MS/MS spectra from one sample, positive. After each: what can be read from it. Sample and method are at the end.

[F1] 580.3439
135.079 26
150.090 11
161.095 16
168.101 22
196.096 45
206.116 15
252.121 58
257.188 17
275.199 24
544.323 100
Ion formula C31H50NO9+; adduct and structure open. (p = 0.94). RT 564 s.
Fragment ions: 544.323 C31H46NO7+ (2 H2O lost); 275.199 C18H27O2+; 257.188 C18H25O+; 252.121 C13H18NO4+; 206.116 C12H16NO2+; 196.096 C10H14NO3+; 168.101 C9H14NO2+; 161.095 C11H13O+; 150.090 C9H12NO+; 135.079 C9H11O+

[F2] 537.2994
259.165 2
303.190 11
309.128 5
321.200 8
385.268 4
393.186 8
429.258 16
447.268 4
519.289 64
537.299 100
C27H46NaO9+; most likely C27H46O9 as [M+Na]+. No structure assigned. (p = 0.99). RT 565 s.
Fragment ions: 537.299 C27H46NaO9+ (precursor); 519.289 C27H44NaO8+ (H2O lost); 447.268 C24H40NaO6+ (C3H6O3 lost); 429.258 C24H38NaO5+; 393.186 C19H30NaO7+; 385.268 C23H38NaO3+; 309.128 C14H22NaO6+; 303.190 C17H28NaO3+

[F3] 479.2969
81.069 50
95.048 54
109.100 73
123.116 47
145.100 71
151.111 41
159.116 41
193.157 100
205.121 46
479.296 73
Ion formula C27H43O7+; adduct and structure open. (p = 1.00). RT 566 s.
Fragment ions: 479.296 C27H43O7+ (precursor); 205.121 C13H17O2+; 193.157 C13H21O+; 159.116 C12H15+; 151.111 C10H15O+; 145.100 C11H13+; 123.116 C9H15+; 109.100 C8H13+; 95.048 C6H7O+; 81.069 C6H9+

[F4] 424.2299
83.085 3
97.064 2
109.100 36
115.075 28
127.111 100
Ion formula probably C22H34NO7+. (p = 0.68). RT 566 s.
Fragment ions: 127.111 C8H15O+; 115.075 C6H11O2+; 109.100 C8H13+

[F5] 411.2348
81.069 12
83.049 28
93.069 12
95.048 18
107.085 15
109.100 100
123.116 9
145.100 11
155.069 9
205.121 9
C22H35O7+; most likely C22H34O7 as [M+H]+. No structure assigned. (p = 0.94). RT 567 s.
Fragment ions: 205.121 C13H17O2+; 155.069 C8H11O3+; 145.100 C11H13+; 123.116 C9H15+; 109.100 C8H13+; 107.085 C8H11+; 95.048 C6H7O+; 93.069 C7H9+; 83.049 C5H7O+; 81.069 C6H9+
Possible structures for C22H34O7 [M+H]+ (probability): Forskolin, C=CC1(C)CC(=O)C2(O)C(C)(O1)C(OC(C)=O)C(O)C1C(C)(C)CCC(O)C12C, p=0.09; Isoforskolin, C=CC1(C)CC(=O)C2(O)C(C)(O1)C(O)C(OC(C)=O)C1C(C)(C)CCC(O)C12C, p=0.06; 15-epi-Leosibirone B, (rel)-, CC(=O)OC1CCC2(C)C(C(=O)C(O)C(C)C23CCC2(COC(O)C2)O3)C1(C)C, p=0.03; other, p=0.82

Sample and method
Source given for the study: environmental samples
MS platform: Q Exactive
Preparation in this study: PPL solid-phase extraction of seawater and aerosol samples, methanol elution, LC-MS on Q Exactive.
Sample metadata: time: bloom 2B; extract: PPL solid-phase extraction, methanol elution
Dataset: IIN - MART2018 Sea Spray Aerosol
Tags: Aerosol, DOM, Sea Spray Aerosol, Non-targted metabolomics
MassIVE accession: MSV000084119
